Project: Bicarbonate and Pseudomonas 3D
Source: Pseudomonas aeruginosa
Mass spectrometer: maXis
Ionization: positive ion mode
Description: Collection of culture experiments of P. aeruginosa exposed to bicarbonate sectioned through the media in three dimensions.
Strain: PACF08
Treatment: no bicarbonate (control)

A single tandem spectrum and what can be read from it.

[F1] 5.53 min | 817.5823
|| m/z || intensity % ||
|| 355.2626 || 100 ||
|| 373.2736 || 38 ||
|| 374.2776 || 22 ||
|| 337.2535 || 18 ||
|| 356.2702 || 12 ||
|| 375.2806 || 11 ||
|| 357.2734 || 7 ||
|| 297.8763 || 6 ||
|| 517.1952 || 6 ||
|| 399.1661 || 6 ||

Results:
F1 (817.5823): The ion is C48H81O10+. Confidence 0.97.
